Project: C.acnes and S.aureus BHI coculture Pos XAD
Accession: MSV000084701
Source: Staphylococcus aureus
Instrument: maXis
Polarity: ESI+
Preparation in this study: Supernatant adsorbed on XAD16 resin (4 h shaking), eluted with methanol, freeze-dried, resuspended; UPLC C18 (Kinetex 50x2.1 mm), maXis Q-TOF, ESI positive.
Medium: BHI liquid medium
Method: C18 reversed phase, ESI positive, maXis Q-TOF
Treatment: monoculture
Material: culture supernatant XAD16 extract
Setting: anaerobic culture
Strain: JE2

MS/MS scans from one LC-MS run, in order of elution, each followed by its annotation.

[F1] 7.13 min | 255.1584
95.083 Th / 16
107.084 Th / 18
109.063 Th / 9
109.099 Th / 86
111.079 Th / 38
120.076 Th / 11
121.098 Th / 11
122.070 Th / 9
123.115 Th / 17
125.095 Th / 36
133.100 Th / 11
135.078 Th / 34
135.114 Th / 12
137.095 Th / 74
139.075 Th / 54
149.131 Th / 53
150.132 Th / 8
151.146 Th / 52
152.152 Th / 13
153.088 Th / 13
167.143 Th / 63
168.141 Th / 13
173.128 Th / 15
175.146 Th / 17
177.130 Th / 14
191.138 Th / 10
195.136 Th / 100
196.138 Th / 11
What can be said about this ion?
Composition C14H23O4+; not identified further.
Assigned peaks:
  107.084 C8H11+ (C6H12O4 lost)
  109.063 C7H9O+ (C7H14O3 lost)
  109.099 C8H13+ (C6H10O4 lost)
  111.079 C7H11O+ (C7H12O3 lost)
  123.115 C9H15+ (C5H8O4 lost)
  125.095 C8H13O+ (C6H10O3 lost)
  133.100 C10H13+ (C4H10O4 lost)
  135.078 C9H11O+ (C5H12O3 lost)
  137.095 C9H13O+ (C5H10O3 lost)
  139.075 C8H11O2+ (C6H12O2 lost)
  149.131 C11H17+ (C3H6O4 lost)
  151.146 C11H19+ (C3H4O4 lost)
  175.146 C13H19+ (CH4O4 lost)
  195.136 C12H19O2+ (C2H4O2 lost)

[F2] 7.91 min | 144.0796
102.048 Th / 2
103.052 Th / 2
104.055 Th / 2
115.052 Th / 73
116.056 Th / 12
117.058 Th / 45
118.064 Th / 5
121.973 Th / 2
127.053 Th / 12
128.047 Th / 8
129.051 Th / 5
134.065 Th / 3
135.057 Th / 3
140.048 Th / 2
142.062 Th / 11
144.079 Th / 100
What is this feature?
Composition C10H10N+; not identified further. Likely class: Indoles and derivatives.
Assigned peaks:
  115.052 C9H7+ (CH3N lost)
  127.053 C10H7+ (NH3 lost)
  128.047 C9H6N+ (CH4 lost)
  144.079 C10H10N+ (precursor)

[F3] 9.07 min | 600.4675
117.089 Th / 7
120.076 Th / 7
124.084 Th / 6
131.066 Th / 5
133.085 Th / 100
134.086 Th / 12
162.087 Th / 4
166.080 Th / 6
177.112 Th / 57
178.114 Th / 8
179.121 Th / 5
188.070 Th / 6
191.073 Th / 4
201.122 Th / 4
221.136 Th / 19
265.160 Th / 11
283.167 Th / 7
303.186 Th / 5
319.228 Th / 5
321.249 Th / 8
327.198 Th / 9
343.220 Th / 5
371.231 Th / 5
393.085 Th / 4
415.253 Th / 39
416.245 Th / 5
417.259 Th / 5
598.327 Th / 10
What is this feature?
Composition C30H66NO10+; not identified further.
Assigned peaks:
  133.085 C6H13O3+
  177.112 C11H15NO+•
  188.070 C11H10NO2+
  221.136 C10H21O5+
  265.160 C12H25O6+
  283.167 C19H23O2+
  327.198 C14H31O8+
  416.245 C17H38NO10+ (C13H28 lost)

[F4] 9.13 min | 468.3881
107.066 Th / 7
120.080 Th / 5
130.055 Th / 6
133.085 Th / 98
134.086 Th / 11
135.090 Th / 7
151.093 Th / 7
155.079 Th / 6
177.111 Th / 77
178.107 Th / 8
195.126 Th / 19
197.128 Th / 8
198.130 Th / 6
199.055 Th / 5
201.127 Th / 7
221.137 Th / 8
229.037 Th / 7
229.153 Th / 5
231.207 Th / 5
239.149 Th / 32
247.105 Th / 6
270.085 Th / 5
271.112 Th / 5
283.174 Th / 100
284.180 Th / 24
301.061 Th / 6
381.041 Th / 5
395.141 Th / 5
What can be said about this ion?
Likely formula C24H50O7 ([M+NH4]+, ion C24H54NO7+).
Assigned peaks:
  178.107 C7H16NO4+
  201.127 C14H17O+
  231.207 C17H27+
  283.174 C12H27O7+ (C12H27N lost)
Candidates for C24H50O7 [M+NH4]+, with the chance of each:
  Hexaethylene glycol monododecyl ether, CCCCCCCCCCCCOCCOCCOCCOCCOCCOCCO, p=0.30
  CCCCCCCCCCC(C)OCCOCCOCCOCCOCCOCCO (in silico), p=0.07
  CC(C)CC(C)CC(CC(C)C)OCCOCCOCCOCCOCCOCCO, p=0.07
  not listed, p=0.56

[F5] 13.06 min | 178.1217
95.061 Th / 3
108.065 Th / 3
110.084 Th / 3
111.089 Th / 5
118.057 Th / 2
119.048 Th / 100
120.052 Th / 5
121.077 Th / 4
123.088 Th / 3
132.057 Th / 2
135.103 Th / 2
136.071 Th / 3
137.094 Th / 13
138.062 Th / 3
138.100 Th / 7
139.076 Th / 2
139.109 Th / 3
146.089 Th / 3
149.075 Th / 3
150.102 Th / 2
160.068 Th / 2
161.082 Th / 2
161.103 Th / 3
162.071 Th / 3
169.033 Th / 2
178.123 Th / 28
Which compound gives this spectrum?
Composition C11H16NO+; not identified further.
Assigned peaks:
  119.048 C8H7O+ (C3H9N lost)
  137.094 C9H13O+ (C2H3N lost)
  178.123 C11H16NO+ (precursor)
